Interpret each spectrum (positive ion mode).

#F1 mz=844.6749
184.0736 12 C5H15NO4P+
407.1984 1
659.5922 2 C43H79O4+ (loss of C5H16NO4P)
680.6318 2 C46H82NO2+ (loss of C2H13O6P)
703.6688 1 C43H92O4P+ (loss of C5H3NO4)
767.5623 1
784.5905 1
786.5989 6 C44H85NO8P+ (loss of C4H10)
827.6669 3
844.6809 100 C48H95NO8P+ (precursor)
Result: [M+H]+ of PC 40:1, C48H94NO8P (rule-based lipid annotation). Only the total of carbons and double bonds is known. Retention 9.1 min.

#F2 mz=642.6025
341.3043 21 C21H41O3+
607.5638 100 C39H75O4+ (loss of H2O + NH3)
642.6017 15 C39H80NO5+ (precursor)
Result: diacylglycerol; DG 18:0_18:0; C39H76O5; [M+NH4]+. Retention 8.8 min.

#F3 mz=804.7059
264.2675 4 C18H34N+
413.2649 84
414.2680 83
507.4385 7 C32H59O4+
533.4550 24 C34H61O4+
547.4698 13 C35H63O4+
561.4853 6 C36H65O4+
689.6429 13 C45H85O4+ (loss of C5H9NO2)
786.7676 24
804.7007 100 C50H94NO6+ (precursor)
Result: Level 3: TG 47:3 | C50H90O6 | [M+NH4]+. Sum composition; the individual chains are not resolved. Retention 9.8 min.

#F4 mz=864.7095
184.0720 6
519.4415 12 C33H59O4+
591.4354 5
591.4962 5 C37H67O5+
623.5029 13 C41H67O4+
679.5676 6 C45H75O4+ (loss of C10H19NO2)
763.6018 17
782.5623 16
806.5662 17
864.7071 100 C55H94NO6+ (precursor)
Result: [M+NH4]+ of TG 52:8, C55H90O6 (rule-based lipid annotation). Only the total of carbons and double bonds is known. Retention 9.6 min.

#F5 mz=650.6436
264.2682 41 C18H34N+
282.2788 6 C18H36NO+
614.6204 10 C42H80NO+ (loss of 2 H2O)
632.6316 100 C42H82NO2+ (loss of H2O)
650.6405 25 C42H84NO3+ (precursor)
Result: Level 3: Cer 18:1;O2/24:0 | C42H83NO3 | [M+H]+. Retention 8.9 min.

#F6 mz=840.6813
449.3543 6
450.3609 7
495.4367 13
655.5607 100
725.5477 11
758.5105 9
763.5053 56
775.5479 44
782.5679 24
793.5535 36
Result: Not annotated. Retention 9.5 min.

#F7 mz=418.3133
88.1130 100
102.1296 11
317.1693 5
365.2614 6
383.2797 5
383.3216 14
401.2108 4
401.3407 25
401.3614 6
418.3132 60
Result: Not annotated. Retention 9.7 min.

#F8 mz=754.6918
467.4095 3 C29H55O4+
481.4260 26 C30H57O4+
495.4390 27 C31H59O4+
509.4539 44 C32H61O4+
523.4691 13 C33H63O4+
537.4846 13 C34H65O4+
551.5044 2 C35H67O4+
754.6887 100 C46H92NO6+ (precursor)
Result: Level 3: TG 43:0 | C46H88O6 | [M+NH4]+. Retention 9.9 min.

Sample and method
Organism: Mus musculus
Study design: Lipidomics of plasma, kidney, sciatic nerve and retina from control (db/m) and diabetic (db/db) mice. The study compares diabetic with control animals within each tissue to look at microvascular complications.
Run details: material: retina; health: diabetic; enos background: +/+; genotype: db/db
Study: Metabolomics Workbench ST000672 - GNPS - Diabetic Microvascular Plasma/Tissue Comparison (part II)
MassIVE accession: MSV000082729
